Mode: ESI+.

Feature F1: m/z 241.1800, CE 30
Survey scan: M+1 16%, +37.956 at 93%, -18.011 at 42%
dominant (over 60%) | 95.086 [C7H11+ (C7H14O3 lost)], 223.169 [C14H23O2+ (H2O lost)], 241.180 [precursor]
major (25 to 60%) | 55.055 [C4H7+ (C10H18O3 lost)], 81.070 [C6H9+ (C8H16O3 lost)], 93.070 [C7H9+ (C7H16O3 lost)], 107.085 [C8H11+ (C6H14O3 lost)], 109.101 [C8H13+ (C6H12O3 lost)], 121.101 [C9H13+ (C5H12O3 lost)], 177.164 [C13H21+ (CH2O2 + H2O lost)], 187.149 [C14H19+ (3 H2O lost)], 205.159 [C14H21O+ (2 H2O lost)]
minor (5 to 25%) | 67.054 [C5H7+ (C9H18O3 lost)], 69.070 [C5H9+ (C9H16O3 lost)], 71.049 [C4H7O+ (C10H18O2 lost)], 97.065 [C6H9O+ (C8H16O2 lost)], 135.117 [C10H15+ (C4H10O3 lost)], 163.148 [C12H19+ (C2H6O3 lost)]
Best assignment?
The ion is C14H25O3+. Confidence 0.99. It comes off at 605 s.

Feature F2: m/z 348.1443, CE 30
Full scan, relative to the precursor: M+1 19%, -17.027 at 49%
dominant (over 60%) | 123.044 [C7H7O2+], 313.107 [C18H17O5+ (H2O + NH3 lost)], 331.118 [C18H19O6+ (NH3 lost)]
minor (5 to 25%) | 149.060 [C9H9O2+ (C9H13NO4 lost)], 209.081 [C11H13O4+ (C7H9NO2 lost)], 249.091 [C17H13O2+ (CH9NO4 lost)], 277.086 [C18H13O3+ (H9NO3 lost)], 295.097 [C18H15O4+ (2 H2O + NH3 lost)]
trace (up to 5%) | 84.081, 86.097, 131.050, 137.060, 149.072, 161.060, 165.055, 191.071, 231.081
Best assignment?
Ion C18H22NO6+, likely [M+NH4]+ of C18H18O6; structure open. Likely class: Furanoid lignans. Confidence 0.99. It comes off at 601 s.
Chance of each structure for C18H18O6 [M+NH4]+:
- 3,4-bis[(3,4-dihydroxyphenyl)methyl]oxolan-2-one, O=C1OCC(Cc2ccc(O)c(O)c2)C1Cc1ccc(O)c(O)c1, p=48%
- 4,4-bis[(3,4-dihydroxyphenyl)methyl]oxolan-2-one, O=C1CC(Cc2ccc(O)c(O)c2)(Cc2ccc(O)c(O)c2)CO1, p=5%
- something else, p=47%

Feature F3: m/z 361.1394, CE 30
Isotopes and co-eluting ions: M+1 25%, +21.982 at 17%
dominant (over 60%) | 273.124 [C15H17N2O3+ (C3H4O3 lost)], 361.139 [precursor]
major (25 to 60%) | 255.114 [C15H15N2O2+ (C3H6O4 lost)], 301.119 [C16H17N2O4+ (C2H4O2 lost)]
minor (5 to 25%) | 130.065 [C9H8N+], 199.124 [C13H15N2+ (C5H6O6 lost)], 227.118 [C14H15N2O+ (C4H6O5 lost)], 283.108 [C16H15N2O3+ (C2H6O3 lost)], 315.134 [C17H19N2O4+ (CH2O2 lost)], 325.120, 333.144 [C17H21N2O5+ (CO lost)], 343.129 [C18H19N2O5+ (H2O lost)]
trace (up to 5%) | 72.081 [C4H10N+], 84.081 [C5H10N+], 86.097 [C5H12N+], 178.086 [C10H12NO2+ (C8H9NO4 lost)], 188.072 [C11H10NO2+ (C7H11NO4 lost)], 283.139
What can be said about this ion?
Ion C18H21N2O6+, likely [M+H]+ of C18H20N2O6; structure open. Confidence 0.94. It comes off at 595 s.
Chance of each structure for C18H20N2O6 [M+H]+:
- CC1=C(CCC(=O)O)C(=Cc2[nH]c(C=O)c(C)c2CCC(=O)O)NC1=O (in silico), p=9%
- Cc1c(-c2[nH]c(C=O)c(CCC(=O)O)c2C)[nH]c(C=O)c1CCC(=O)O (in silico), p=3%
- Cc1c(C=O)[nH]c(-c2[nH]c(C=O)c(C)c2CCC(=O)O)c1CCC(=O)O (in silico), p=3%
- something else, p=85%

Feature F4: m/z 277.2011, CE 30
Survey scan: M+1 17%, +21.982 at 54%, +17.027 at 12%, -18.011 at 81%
dominant (over 60%) | 187.148 [C14H19+ (H10O5 lost)], 223.169 [C14H23O2+ (3 H2O lost)]
major (25 to 60%) | 67.054 [C5H7+], 81.070 [C6H9+ (C8H20O5 lost)], 95.086 [C7H11+ (C7H18O5 lost)], 121.101 [C9H13+ (C5H16O5 lost)], 177.165 [C13H21+ (CH8O5 lost)], 205.159 [C14H21O+ (H8O4 lost)], 241.180 [C14H25O3+ (2 H2O lost)]
minor (5 to 25%) | 69.070 [C5H9+], 71.049 [C4H7O+], 93.070 [C7H9+ (C7H20O5 lost)], 107.085 [C8H11+ (C6H18O5 lost)], 107.967, 109.101 [C8H13+ (C6H16O5 lost)], 135.117 [C10H15+ (C4H14O5 lost)], 163.148 [C12H19+ (C2H10O5 lost)], 167.107
Which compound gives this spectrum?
Ion C14H29O5+, likely [M+H]+ of C14H28O5; structure open. Confidence 0.99. It comes off at 604 s.

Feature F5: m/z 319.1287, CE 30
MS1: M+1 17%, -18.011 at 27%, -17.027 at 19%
dominant (over 60%) | 255.113 [C15H15N2O2+ (CH2O2 + H2O lost)], 301.118 [C16H17N2O4+ (H2O lost)], 302.103 [C16H16NO5+ (NH3 lost)]
major (25 to 60%) | 256.096 [C15H14NO3+ (CH5NO2 lost)]
minor (5 to 25%) | 50.022, 70.065 [C4H8N+], 86.096 [C5H12N+], 100.116, 227.118 [C14H15N2O+ (C2H4O4 lost)], 228.102 [C14H14NO2+ (C2H5NO3 lost)], 279.995, 283.107 [C16H15N2O3+ (2 H2O lost)]
Best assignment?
Ion C16H19N2O5+, likely [M+H]+ of C16H18N2O5; structure open. Confidence 0.86. It comes off at 603 s.
Chance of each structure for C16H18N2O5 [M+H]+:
- C=CC1=C(C)C(=O)NC1=CC1(O)NC(=O)C(CCC(=O)O)=C1C, p=16%
- C=CC1=C(C)C(=O)NC1(O)C=C1NC(=O)C(CCC(=O)O)=C1C, p=15%
- C=CC1=C(C)C(O)(C=C2NC(=O)C(CCC(=O)O)=C2C)NC1=O, p=12%
- C=CC1=C(C)C(=CC2(O)NC(=O)C(CCC(=O)O)=C2C)NC1=O, p=12%
- something else, p=45%

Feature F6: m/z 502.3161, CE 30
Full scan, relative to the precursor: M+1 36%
dominant (over 60%) | 502.317 [precursor]
trace (up to 5%) | 70.065 [C4H8N+], 72.081 [C4H10N+], 74.060 [C3H8NO+], 86.097 [C5H12N+], 95.086 [C7H11+], 121.101 [C9H13+], 145.102 [C11H13+], 147.117 [C11H15+], 159.117 [C12H15+], 171.114, 173.132 [C13H17+], 185.132 [C14H17+], 209.799, 219.139 [C14H19O2+], 448.251, 458.328 [C28H44NO4+ (CO2 lost)], 484.305 [C29H42NO5+ (H2O lost)]
Identity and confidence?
The ion is C29H44NO6+. Confidence 0.93. It comes off at 598 s.

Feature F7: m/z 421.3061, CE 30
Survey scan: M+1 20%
dominant (over 60%) | 421.306 [precursor]
major (25 to 60%) | 84.081 [C5H10N+], 292.227 [C18H30NO2+ (C6H11NO2 lost)]
minor (5 to 25%) | 130.086 [C6H12NO2+], 274.217 [C18H28NO+ (C6H13NO3 lost)], 376.285 [C23H38NO3+ (CH3NO lost)]
trace (up to 5%) | 70.065, 85.065, 86.097 [C5H12N+]
Best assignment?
Tentative composition C24H41N2O4+. Confidence 0.73. It comes off at 593 s.

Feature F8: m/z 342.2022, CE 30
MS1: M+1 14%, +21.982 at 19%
dominant (over 60%) | 183.113 [C9H15N2O2+ (C7H13NO3 lost)]
major (25 to 60%) | 115.050 [C4H7N2O2+], 155.118 [C8H15N2O+ (C8H13NO4 lost)], 296.197 [C15H26N3O3+ (CH2O2 lost)]
minor (5 to 25%) | 86.097 [C5H12N+], 138.091 [C8H12NO+], 211.108 [C10H15N2O3+ (C6H13NO2 lost)]
trace (up to 5%) | 69.070, 70.029, 70.065, 84.081, 99.056 [C4H7N2O+], 205.050, 209.267, 324.192
Annotation?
The ion is C16H28N3O5+. Likely class: Carboxylic acids and derivatives. Confidence 0.94. It comes off at 602 s.

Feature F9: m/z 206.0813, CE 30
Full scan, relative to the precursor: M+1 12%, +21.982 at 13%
dominant (over 60%) | 146.060 [C9H8NO+ (C2H4O2 lost)]
minor (5 to 25%) | 174.055 [C10H8NO2+ (CH4O lost)], 206.082 [precursor]
Best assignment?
The ion is C11H12NO3+. Confidence 0.98. It comes off at 599 s.
Chance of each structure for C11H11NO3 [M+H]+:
- Methyl oxindole-3-acetate, COC(=O)CC1C(=O)Nc2ccccc21, p=26%
- something else, p=74%

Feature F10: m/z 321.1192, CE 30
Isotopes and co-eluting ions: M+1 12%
dominant (over 60%) | 275.114 [C13H15N4O3+ (CH2O2 lost)], 321.120 [precursor]
minor (5 to 25%) | 84.081 [C5H10N+], 86.097 [C5H12N+], 146.061 [C9H8NO+ (C5H9N3O4 lost)], 164.046 [C7H6N3O2+ (C7H11NO3 lost)], 180.041 [C7H6N3O3+ (C7H11NO2 lost)], 208.036 [C8H6N3O4+ (C6H11NO lost)], 257.105
trace (up to 5%) | 59.024, 70.065, 105.070, 187.062, 207.050, 219.052, 275.081, 275.147, 280.325
Identity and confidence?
Ion C14H17N4O5+, likely [M+H]+ of C14H16N4O5; structure open. Likely class: Carboxylic acids and derivatives. Confidence 0.87. It comes off at 596 s.

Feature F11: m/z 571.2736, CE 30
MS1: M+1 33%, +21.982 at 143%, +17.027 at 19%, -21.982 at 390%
dominant (over 60%) | 571.274 [precursor]
major (25 to 60%) | 86.097 [C5H12N+], 398.205 [C20H29N3NaO4+ (C7H11NO4 lost)]
minor (5 to 25%) | 70.065 [C4H8N+], 72.081 [C4H10N+], 84.081 [C5H10N+], 120.081 [C8H10N+], 138.052 [C5H9NNaO2+], 188.069, 301.152 [C15H22N2NaO3+], 358.175, 455.224 [C19H34N3NaO8+•], 527.250
trace (up to 5%) | 110.071 [C5H8N3+], 116.071 [C5H10NO2+], 136.076 [C8H10NO+], 199.181 [C11H23N2O+], 430.194 [C20H29N3NaO6+ (C7H11NO2 lost)]
Which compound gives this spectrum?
Ion C27H40N4NaO8+, likely [M+Na]+ of C27H40N4O8; structure open. Likely class: Carboxylic acids and derivatives. Another ion of the same compound would help confirm this. Confidence 0.91. It comes off at 601 s.

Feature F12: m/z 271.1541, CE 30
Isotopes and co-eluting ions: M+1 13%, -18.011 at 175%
dominant (over 60%) | 217.123 [C14H17O2+ (3 H2O lost)], 235.133 [C14H19O3+ (2 H2O lost)], 253.143 [C14H21O4+ (H2O lost)]
major (25 to 60%) | 95.086 [C7H11+ (C7H12O5 lost)], 121.065 [C8H9O+ (C6H14O4 lost)], 147.117 [C11H15+ (C3H8O5 lost)], 175.112 [C12H15O+ (C2H8O4 lost)], 193.122 [C12H17O2+ (C2H6O3 lost)], 199.112 [C14H15O+ (H8O4 lost)], 211.133 [C12H19O3+ (C2H4O2 lost)], 229.097
minor (5 to 25%) | 93.070 [C7H9+ (C7H14O5 lost)], 139.075 [C8H11O2+ (C6H12O3 lost)], 143.070 [C7H11O3+ (C7H12O2 lost)], 165.128 [C11H17O+ (C3H6O4 lost)], 189.128 [C13H17O+ (CH6O4 lost)], 200.120 [C14H16O+•], 207.139 [C13H19O2+ (CH2O2 + H2O lost)]
Best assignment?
The ion is C14H23O5+. Confidence 0.96. It comes off at 597 s.

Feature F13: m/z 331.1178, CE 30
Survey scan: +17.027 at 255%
dominant (over 60%) | 123.044 [C7H7O2+]
minor (5 to 25%) | 149.060 [C9H9O2+ (C9H10O4 lost)], 208.185, 209.081 [C11H13O4+ (C7H6O2 lost)], 249.091 [C17H13O2+ (CH6O4 lost)], 277.087, 295.098 [C18H15O4+ (2 H2O lost)], 313.107 [C18H17O5+ (H2O lost)], 331.118 [precursor]
trace (up to 5%) | 86.097, 130.065, 131.049 [C9H7O+], 165.055, 191.070, 231.080, 232.097, 271.061
What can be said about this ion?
The ion is C18H19O6+. Likely class: Furanoid lignans. Confidence 1.00. It comes off at 601 s.

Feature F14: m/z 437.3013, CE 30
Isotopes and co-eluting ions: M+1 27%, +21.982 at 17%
dominant (over 60%) | 437.302 [precursor]
major (25 to 60%) | 84.081 [C5H10N+], 308.222 [C18H30NO3+ (C6H11NO2 lost)]
minor (5 to 25%) | 70.065 [C4H8N+], 86.097 [C5H12N+], 130.086 [C6H12NO2+], 290.212 [C18H28NO2+ (C6H13NO3 lost)]
trace (up to 5%) | 72.081 [C4H10N+], 100.860, 116.071 [C5H10NO2+], 146.167, 363.216 [C21H31O5+ (C3H10N2 lost)], 391.130, 392.280 [C23H38NO4+ (CH3NO lost)]
What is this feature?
Formula only (level 4): ion C24H41N2O5+; adduct uncertain. It comes off at 600 s.

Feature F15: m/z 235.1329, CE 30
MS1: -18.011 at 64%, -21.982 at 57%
dominant (over 60%) | 121.065 [C8H9O+ (C6H10O2 lost)], 217.123 [C14H17O2+ (H2O lost)], 235.132 [precursor]
major (25 to 60%) | 81.070 [C6H9+ (C8H10O3 lost)], 93.070 [C7H9+ (C7H10O3 lost)], 175.112 [C12H15O+ (C2H4O2 lost)], 189.127 [C13H17O+ (CH2O2 lost)], 199.112 [C14H15O+ (2 H2O lost)]
minor (5 to 25%) | 97.065 [C6H9O+ (C8H10O2 lost)], 101.060 [C5H9O2+ (C9H10O lost)], 105.070 [C8H9+ (C6H10O3 lost)], 107.085 [C8H11+ (C6H8O3 lost)], 109.065 [C7H9O+ (C7H10O2 lost)], 133.101 [C10H13+ (C4H6O3 lost)], 143.086 [C11H11+ (C3H8O3 lost)], 147.117 [C11H15+ (C3H4O3 lost)], 157.101 [C12H13+ (C2H6O3 lost)], 171.117 [C13H15+ (CH2O2 + H2O lost)]
Which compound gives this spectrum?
The ion is C14H19O3+. Confidence 1.00. May be an in-source fragment of F12. It comes off at 597 s.

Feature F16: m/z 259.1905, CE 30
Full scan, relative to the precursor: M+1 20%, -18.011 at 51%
dominant (over 60%) | 81.070 [C6H9+ (C8H18O4 lost)], 95.086 [C7H11+ (C7H16O4 lost)], 121.101 [C9H13+ (C5H14O4 lost)], 177.164 [C13H21+ (CH6O4 lost)], 187.148 [C14H19+ (H8O4 lost)], 223.170 [C14H23O2+ (2 H2O lost)]
major (25 to 60%) | 67.054 [C5H7+ (C9H20O4 lost)], 91.054 [C7H7+ (C7H20O4 lost)], 93.070 [C7H9+ (C7H18O4 lost)], 107.086 [C8H11+ (C6H16O4 lost)], 109.101 [C8H13+ (C6H14O4 lost)], 135.117 [C10H15+ (C4H12O4 lost)], 205.159 [C14H21O+ (3 H2O lost)], 231.149, 241.182
minor (5 to 25%) | 55.054 [C4H7+], 145.101 [C11H13+ (C3H14O4 lost)], 163.148 [C12H19+ (C2H8O4 lost)]
Identity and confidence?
Ion C14H27O4+, likely [M+H]+ of C14H26O4; structure open. Confidence 0.88. It comes off at 604 s.

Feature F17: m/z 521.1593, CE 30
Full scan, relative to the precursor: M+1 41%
dominant (over 60%) | 177.055 [C10H9O3+]
minor (5 to 25%) | 70.065 [C4H8N+], 72.081 [C4H10N+], 86.097 [C5H12N+], 136.076 [C8H10NO+], 145.029 [C9H5O2+], 265.154, 345.111, 521.160 [precursor]
trace (up to 5%) | 84.081, 248.126, 441.200
Which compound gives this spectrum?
Ion C24H29N2O9S+, likely [M+H]+ of C24H28N2O9S; structure open. Likely class: Cinnamic acids and derivatives. Confidence 0.95. It comes off at 595 s.
Chance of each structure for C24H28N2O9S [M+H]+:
- COc1cc(C=CC(=O)NCCCCNC(=O)C=Cc2ccc(OS(=O)(=O)O)c(OC)c2)ccc1O (in silico), p=14%
- something else, p=86%

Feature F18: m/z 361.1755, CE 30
dominant (over 60%) | 84.081 [C5H10N+]
major (25 to 60%) | 190.087 [C11H12NO2+ (C8H13NO3 lost)], 273.160 [C16H21N2O2+ (C3H4O3 lost)], 315.171 [C18H23N2O3+ (CH2O2 lost)], 361.175 [precursor]
minor (5 to 25%) | 126.091 [C7H12NO+], 238.124, 255.150 [C16H19N2O+ (C3H6O4 lost)], 256.133 [C16H18NO2+ (C3H7NO3 lost)], 319.165 [C17H23N2O4+ (C2H2O lost)], 343.165 [C19H23N2O4+ (H2O lost)]
trace (up to 5%) | 85.943, 86.097 [C5H12N+], 159.988, 296.954, 303.695
What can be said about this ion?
Ion C19H25N2O5+, likely [M+H]+ of C19H24N2O5; structure open. Likely class: Carboxylic acids and derivatives. Confidence 0.94. It comes off at 599 s.

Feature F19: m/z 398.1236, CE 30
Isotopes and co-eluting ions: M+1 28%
dominant (over 60%) | 398.123 [precursor]
major (25 to 60%) | 283.060 [C16H11O5+ (C5H9NO2 lost)], 337.107 [C20H17O5+ (CH3NO2 lost)], 354.133 [C20H20NO5+ (CO2 lost)]
minor (5 to 25%) | 86.097 [C5H12N+], 309.075 [C18H13O5+ (C3H7NO2 lost)], 318.113 [C20H16NO3+ (CH4O4 lost)], 319.098 [C20H15O4+ (CH5NO3 lost)], 336.123 [C20H18NO4+ (CH2O3 lost)]
trace (up to 5%) | 70.065 [C4H8N+], 74.903, 84.081 [C5H10N+], 297.079, 325.108 [C19H17O5+ (C2H3NO2 lost)], 352.118 [C20H18NO5+ (CH2O2 lost)]
Annotation?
Ion C21H20NO7+, likely [M+H]+ of C21H19NO7; structure open. Confidence 0.90. It comes off at 607 s.
Chance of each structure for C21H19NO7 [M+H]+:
- O=C(O)N1CCCCC1c1c(O)cc2oc(-c3ccc(O)cc3)cc(=O)c2c1O (in silico), p=11%
- something else, p=89%

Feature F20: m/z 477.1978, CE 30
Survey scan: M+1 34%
dominant (over 60%) | 284.124 [C12H18N3O5+ (C10H11NO3 lost)], 431.193 [C21H27N4O6+ (CH2O2 lost)]
major (25 to 60%) | 70.029 [C3H4NO+], 141.102 [C7H13N2O+], 169.097 [C8H13N2O2+], 266.113 [C12H16N3O4+], 477.198 [precursor]
minor (5 to 25%) | 70.065 [C4H8N+], 84.081 [C5H10N+], 86.097 [C5H12N+], 120.081 [C8H10N+], 152.071 [C8H10NO2+], 181.051, 211.874, 238.119 [C11H16N3O3+], 301.072 [C16H13O6+ (C6H16N4O2 lost)], 386.173 [C20H24N3O5+ (C2H5NO3 lost)], 459.187 [C22H27N4O7+ (H2O lost)]
Annotation?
Ion C22H29N4O8+, likely [M+H]+ of C22H28N4O8; structure open. Confidence 0.92. It comes off at 605 s.

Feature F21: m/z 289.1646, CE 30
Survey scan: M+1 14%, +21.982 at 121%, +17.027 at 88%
dominant (over 60%) | 217.123 [C14H17O2+ (H8O4 lost)], 235.133 [C14H19O3+ (3 H2O lost)], 253.143 [C14H21O4+ (2 H2O lost)]
major (25 to 60%) | 121.065 [C8H9O+ (C6H16O5 lost)], 193.123 [C12H17O2+ (C2H8O4 lost)], 211.133 [C12H19O3+ (C2H6O3 lost)]
minor (5 to 25%) | 93.070 [C7H9+ (C7H16O6 lost)], 95.086 [C7H11+ (C7H14O6 lost)], 109.065 [C7H9O+ (C7H16O5 lost)], 139.076 [C8H11O2+ (C6H14O4 lost)], 147.117 [C11H15+ (C3H10O6 lost)], 165.127 [C11H17O+ (C3H8O5 lost)], 169.122 [C10H17O2+ (C4H8O4 lost)], 175.112 [C12H15O+ (C2H10O5 lost)], 189.127 [C13H17O+ (CH8O5 lost)], 199.112 [C14H15O+ (H10O5 lost)], 207.138 [C13H19O2+ (CH6O4 lost)], 229.144 [C12H21O4+ (C2H4O2 lost)]
Annotation?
Ion C14H25O6+, likely [M+H]+ of C14H24O6; structure open. Confidence 0.99. It comes off at 596 s.
Chance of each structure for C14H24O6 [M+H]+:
- 3,10-dihydroxy-4,9-dimethyldodec-6-enedioic acid, CC(CC=CCC(C)C(O)CC(=O)O)C(O)CC(=O)O, p=30%
- something else, p=70%

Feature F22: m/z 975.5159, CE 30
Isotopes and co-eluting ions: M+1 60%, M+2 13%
dominant (over 60%) | 439.357 [C30H47O2+], 457.368 [C30H49O3+]
major (25 to 60%) | 141.018 [C6H5O4+], 421.346 [C30H45O+]
minor (5 to 25%) | 85.029 [C4H5O2+], 86.097, 91.039 [C3H7O3+], 95.086 [C7H11+], 109.102 [C8H13+], 121.101 [C9H13+], 135.117 [C10H15+], 145.050 [C6H9O4+], 149.132 [C11H17+], 163.060 [C6H11O5+], 201.164 [C15H21+], 219.173, 597.383, 615.389 [C36H55O8+]
Best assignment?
Ion C48H79O20+, likely [M+H]+ of C48H78O20; structure open. Confidence 0.93. It comes off at 601 s.

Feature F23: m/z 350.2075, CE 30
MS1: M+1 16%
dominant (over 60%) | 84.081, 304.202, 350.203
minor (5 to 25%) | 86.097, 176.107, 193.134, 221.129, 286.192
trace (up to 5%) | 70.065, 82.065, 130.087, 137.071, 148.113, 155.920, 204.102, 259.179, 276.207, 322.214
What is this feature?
No confident match or formula. It comes off at 605 s.

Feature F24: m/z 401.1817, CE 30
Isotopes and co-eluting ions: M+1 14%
dominant (over 60%) | 159.092 [C10H11N2+], 188.071 [C11H10NO2+], 205.097 [C11H13N2O2+ (C9H12N2O3 lost)]
major (25 to 60%) | 127.087 [C6H11N2O+], 197.092 [C9H13N2O3+]
minor (5 to 25%) | 86.097 [C5H12N+], 89.060, 133.086, 146.060 [C9H8NO+], 155.081 [C7H11N2O2+], 187.087 [C11H11N2O+], 355.177 [C19H23N4O3+ (CH2O2 lost)], 383.170, 401.181 [precursor]
trace (up to 5%) | 70.065, 72.081 [C4H10N+], 130.065, 177.111
Identity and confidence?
Ion C20H25N4O5+, likely [M+H]+ of C20H24N4O5; structure open. Likely class: Carboxylic acids and derivatives. Confidence 0.93. It comes off at 602 s.
Chance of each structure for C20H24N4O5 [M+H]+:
- CC(C)C1N=C(O)C(CC(=O)NC(Cc2c[nH]c3ccccc23)C(=O)O)N=C1O (in silico), p=6%
- CC=C(NC(=O)C(C)NC(C)=O)C(=O)NC(Cc1c[nH]c2ccccc12)C(=O)O (in silico), p=4%
- something else, p=90%

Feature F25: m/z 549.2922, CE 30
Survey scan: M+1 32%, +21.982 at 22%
dominant (over 60%) | 146.081 [C6H12NO3+], 263.139 [C14H19N2O3+], 287.160 [C13H23N2O5+]
major (25 to 60%) | 86.097 [C5H12N+], 116.071 [C5H10NO2+], 120.081 [C8H10N+], 259.165 [C12H23N2O4+], 434.228 [C22H32N3O6+ (C5H9NO2 lost)]
minor (5 to 25%) | 70.065 [C4H8N+], 100.076 [C5H10NO+]
trace (up to 5%) | 56.049, 72.081, 84.081, 173.092, 241.156, 263.172, 287.124, 478.267
Identity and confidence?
Ion C27H41N4O8+, likely [M+H]+ of C27H40N4O8; structure open. Likely class: Carboxylic acids and derivatives. Confidence 0.97. It comes off at 600 s.

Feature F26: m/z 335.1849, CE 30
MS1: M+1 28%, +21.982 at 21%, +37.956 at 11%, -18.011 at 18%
dominant (over 60%) | 271.169 [C18H23O2+ (CH2O2 + H2O lost)], 335.186 [precursor]
major (25 to 60%) | 109.101 [C8H13+], 307.191 [C18H27O4+ (CO lost)]
minor (5 to 25%) | 67.054 [C5H7+], 81.070 [C6H9+], 93.070 [C7H9+], 95.086 [C7H11+], 105.070 [C8H9+], 119.086 [C9H11+], 133.101 [C10H13+], 137.096 [C9H13O+ (C10H14O4 lost)], 153.091 [C9H13O2+ (C10H14O3 lost)], 191.107 [C12H15O2+ (C7H12O3 lost)], 229.159 [C16H21O+ (C3H6O4 lost)], 253.159 [C18H21O+ (CH6O4 lost)], 289.180 [C18H25O3+ (CH2O2 lost)]
trace (up to 5%) | 107.086 [C8H11+]
Annotation?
The ion is C19H27O5+. Confidence 0.98. It comes off at 607 s.

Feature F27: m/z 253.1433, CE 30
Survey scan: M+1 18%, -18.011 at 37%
dominant (over 60%) | 121.065 [C8H9O+ (C6H12O3 lost)], 217.122 [C14H17O2+ (2 H2O lost)], 235.133 [C14H19O3+ (H2O lost)]
major (25 to 60%) | 109.065 [C7H9O+ (C7H12O3 lost)], 199.112 [C14H15O+ (3 H2O lost)], 253.143 [precursor]
minor (5 to 25%) | 81.071 [C6H9+ (C8H12O4 lost)], 93.070 [C7H9+ (C7H12O4 lost)], 95.086 [C7H11+ (C7H10O4 lost)], 107.085 [C8H11+ (C6H10O4 lost)], 139.075 [C8H11O2+ (C6H10O2 lost)], 147.117 [C11H15+ (C3H6O4 lost)], 161.133 [C12H17+ (C2H4O4 lost)], 171.117 [C13H15+ (CH6O4 lost)], 175.112 [C12H15O+ (C2H6O3 lost)], 189.127 [C13H17O+ (CH2O2 + H2O lost)], 193.122 [C12H17O2+ (C2H4O2 lost)], 207.138 [C13H19O2+ (CH2O2 lost)]
Which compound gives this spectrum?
The ion is C14H21O4+. Confidence 1.00. May be an in-source fragment of F21. It comes off at 596 s.

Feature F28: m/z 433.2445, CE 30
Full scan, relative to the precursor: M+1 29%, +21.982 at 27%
dominant (over 60%) | 120.081 [C8H10N+]
major (25 to 60%) | 116.071 [C5H10NO2+], 263.139 [C14H19N2O3+ (C8H14N2O2 lost)]
minor (5 to 25%) | 70.065 [C4H8N+], 72.081 [C4H10N+], 86.097 [C5H12N+], 143.118 [C7H15N2O+], 171.113 [C8H15N2O2+], 273.160 [C16H21N2O2+ (C6H12N2O3 lost)], 285.124 [C16H17N2O3+ (C6H16N2O2 lost)], 302.150 [C16H20N3O3+ (C6H13NO2 lost)], 316.166 [C17H22N3O3+ (C5H11NO2 lost)], 318.182 [C17H24N3O3+ (C5H9NO2 lost)]
trace (up to 5%) | 75.055, 130.065, 175.087, 245.188, 334.176
What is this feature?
Ion C22H33N4O5+, likely [M+H]+ of C22H32N4O5; structure open. Likely class: Polypeptides. Confidence 0.97. It comes off at 604 s.
Chance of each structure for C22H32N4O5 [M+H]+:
- CC(N)C(=O)NC(C(=O)NC(Cc1ccccc1)C(=O)N1CCCC1C(=O)O)C(C)C (in silico), p=14%
- something else, p=86%

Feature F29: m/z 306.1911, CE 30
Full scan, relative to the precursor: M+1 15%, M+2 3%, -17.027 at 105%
dominant (over 60%) | 217.123 [C14H17O2+ (H11NO4 lost)], 235.133 [C14H19O3+ (H9NO3 lost)], 253.144 [C14H21O4+ (2 H2O + NH3 lost)]
major (25 to 60%) | 121.065 [C8H9O+ (C6H19NO5 lost)], 211.133 [C12H19O3+ (C2H9NO3 lost)]
minor (5 to 25%) | 95.086 [C7H11+], 109.065 [C7H9O+ (C7H19NO5 lost)], 147.117 [C11H15+ (C3H13NO6 lost)], 157.086 [C8H13O3+ (C6H15NO3 lost)], 169.122 [C10H17O2+ (C4H11NO4 lost)], 175.112 [C12H15O+ (C2H13NO5 lost)], 189.127 [C13H17O+ (CH11NO5 lost)], 193.123 [C12H17O2+ (C2H11NO4 lost)], 199.112, 207.138 [C13H19O2+ (CH9NO4 lost)], 229.145 [C12H21O4+ (C2H7NO2 lost)], 271.154 [C14H23O5+ (H2O + NH3 lost)], 289.165 [C14H25O6+ (NH3 lost)]
Best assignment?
Ion C14H28NO6+, likely [M+NH4]+ of C14H24O6; structure open. Confidence 0.98. It comes off at 597 s.
Chance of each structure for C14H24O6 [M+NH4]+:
- 3,10-dihydroxy-4,9-dimethyldodec-6-enedioic acid, CC(CC=CCC(C)C(O)CC(=O)O)C(O)CC(=O)O, p=29%
- something else, p=71%

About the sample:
Acquired on: Thermo Q Exactive Orbitrap
Preparation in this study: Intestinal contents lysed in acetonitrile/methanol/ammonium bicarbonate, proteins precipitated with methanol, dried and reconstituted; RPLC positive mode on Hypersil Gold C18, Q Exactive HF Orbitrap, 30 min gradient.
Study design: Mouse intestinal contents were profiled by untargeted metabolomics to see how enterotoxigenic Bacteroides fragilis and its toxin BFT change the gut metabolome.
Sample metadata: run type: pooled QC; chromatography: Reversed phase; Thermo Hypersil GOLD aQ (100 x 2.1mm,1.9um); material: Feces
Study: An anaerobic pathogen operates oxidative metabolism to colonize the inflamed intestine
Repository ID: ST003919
